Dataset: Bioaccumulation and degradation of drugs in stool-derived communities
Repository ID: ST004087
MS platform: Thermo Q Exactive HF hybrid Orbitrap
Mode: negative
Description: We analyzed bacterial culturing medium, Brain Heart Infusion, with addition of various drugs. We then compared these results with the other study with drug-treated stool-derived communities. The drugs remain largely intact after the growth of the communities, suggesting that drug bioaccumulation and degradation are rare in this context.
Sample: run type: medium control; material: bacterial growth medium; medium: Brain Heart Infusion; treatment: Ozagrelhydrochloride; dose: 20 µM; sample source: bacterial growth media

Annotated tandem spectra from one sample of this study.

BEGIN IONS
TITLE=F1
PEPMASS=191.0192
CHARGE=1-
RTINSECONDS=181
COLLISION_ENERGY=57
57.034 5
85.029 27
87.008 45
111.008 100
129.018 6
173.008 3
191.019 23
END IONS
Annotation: Level 2: Citric acid | C6H8O7 | [M-H]- | O=C(O)CC(O)(CC(=O)O)C(=O)O. Belongs to Organic acids and derivatives / Carboxylic acids and derivatives.
Peaks:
  191.019 = precursor
  173.008 = C6H5O6- (loss of H2O)
  129.018 = C5H5O4- (loss of CH2O3)
  111.008 = C5H3O3- (loss of CH4O4)
  87.008 = C3H3O3- (loss of C3H4O4)
  85.029 = C4H5O2- (loss of C2H2O5)
  57.034 = C3H5O- (loss of C3H2O6)

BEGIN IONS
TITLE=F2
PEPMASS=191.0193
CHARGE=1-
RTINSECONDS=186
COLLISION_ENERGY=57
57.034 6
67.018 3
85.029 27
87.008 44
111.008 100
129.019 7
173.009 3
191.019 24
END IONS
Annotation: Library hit: Citric acid; C6H8O7; [M-H]-; O=C(O)CC(O)(CC(=O)O)C(=O)O. Class: Organic acids and derivatives > Carboxylic acids and derivatives.
Peaks:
  191.019 = precursor
  173.009 = C6H5O6- (loss of H2O)
  129.019 = C5H5O4- (loss of CH2O3)
  111.008 = C5H3O3- (loss of CH4O4)
  87.008 = C3H3O3- (loss of C3H4O4)
  85.029 = C4H5O2- (loss of C2H2O5)
  57.034 = C3H5O- (loss of C3H2O6)

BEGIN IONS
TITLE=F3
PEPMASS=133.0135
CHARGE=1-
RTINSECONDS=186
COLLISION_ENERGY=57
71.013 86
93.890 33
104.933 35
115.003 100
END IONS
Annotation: Composition C4H5O5-; not identified further.
Peaks:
  115.003 = C4H3O4- (loss of H2O)
  71.013 = C3H3O2- (loss of CH2O3)

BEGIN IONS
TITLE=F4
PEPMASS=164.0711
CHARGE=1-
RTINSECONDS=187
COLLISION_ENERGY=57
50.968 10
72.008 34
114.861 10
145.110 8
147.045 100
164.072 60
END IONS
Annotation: Ion C9H10NO2-, likely [M-H]- of C9H11NO2; structure open.
Ranked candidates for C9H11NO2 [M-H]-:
  Phenylalanine, NC(Cc1ccccc1)C(=O)O (0.39)
  none of these (0.61)
Peaks:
  164.072 = precursor
  147.045 = C9H7O2- (loss of NH3)
  72.008 = C2H2NO2- (loss of C7H8)

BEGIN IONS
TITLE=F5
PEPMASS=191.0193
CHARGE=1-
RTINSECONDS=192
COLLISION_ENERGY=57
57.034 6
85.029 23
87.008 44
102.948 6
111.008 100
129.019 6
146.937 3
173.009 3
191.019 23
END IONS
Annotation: Citric acid, C6H8O7, [M-H]-, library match (level 2). SMILES O=C(O)CC(O)(CC(=O)O)C(=O)O. Belongs to Organic acids and derivatives / Carboxylic acids and derivatives.
Peaks:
  191.019 = precursor
  173.009 = C6H5O6- (loss of H2O)
  129.019 = C5H5O4- (loss of CH2O3)
  111.008 = C5H3O3- (loss of CH4O4)
  87.008 = C3H3O3- (loss of C3H4O4)
  85.029 = C4H5O2- (loss of C2H2O5)
  57.034 = C3H5O- (loss of C3H2O6)

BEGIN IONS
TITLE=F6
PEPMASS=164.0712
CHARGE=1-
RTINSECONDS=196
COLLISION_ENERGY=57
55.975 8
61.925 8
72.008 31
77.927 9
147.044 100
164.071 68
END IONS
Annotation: Ion C9H10NO2-, likely [M-H]- of C9H11NO2; structure open.
Ranked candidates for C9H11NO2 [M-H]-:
  Phenylalanine, NC(Cc1ccccc1)C(=O)O (0.36)
  none of these (0.64)
Peaks:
  164.071 = precursor
  147.044 = C9H7O2- (loss of NH3)
  72.008 = C2H2NO2- (loss of C7H8)

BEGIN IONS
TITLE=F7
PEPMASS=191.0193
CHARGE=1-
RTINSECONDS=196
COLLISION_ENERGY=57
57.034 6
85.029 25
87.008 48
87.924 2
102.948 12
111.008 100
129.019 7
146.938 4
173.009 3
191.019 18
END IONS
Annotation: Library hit: Citric acid; C6H8O7; [M-H]-; C(C(=O)O)C(O)(CC(=O)O)C(=O)O. Class: Carboxylic acids and derivatives.
Peaks:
  191.019 = precursor
  173.009 = C6H5O6- (loss of H2O)
  129.019 = C5H5O4- (loss of CH2O3)
  111.008 = C5H3O3- (loss of CH4O4)
  87.008 = C3H3O3- (loss of C3H4O4)
  85.029 = C4H5O2- (loss of C2H2O5)
  57.034 = C3H5O- (loss of C3H2O6)

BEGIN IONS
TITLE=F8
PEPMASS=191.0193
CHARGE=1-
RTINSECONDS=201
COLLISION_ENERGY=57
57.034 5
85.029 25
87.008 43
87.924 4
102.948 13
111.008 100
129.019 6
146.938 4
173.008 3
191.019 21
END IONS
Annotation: [M-H]- of Citric acid (C6H8O7); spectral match. O=C(O)CC(O)(CC(=O)O)C(=O)O. (Organic acids and derivatives / Carboxylic acids and derivatives).
Peaks:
  191.019 = precursor
  173.008 = C6H5O6- (loss of H2O)
  129.019 = C5H5O4- (loss of CH2O3)
  111.008 = C5H3O3- (loss of CH4O4)
  87.008 = C3H3O3- (loss of C3H4O4)
  85.029 = C4H5O2- (loss of C2H2O5)
  57.034 = C3H5O- (loss of C3H2O6)
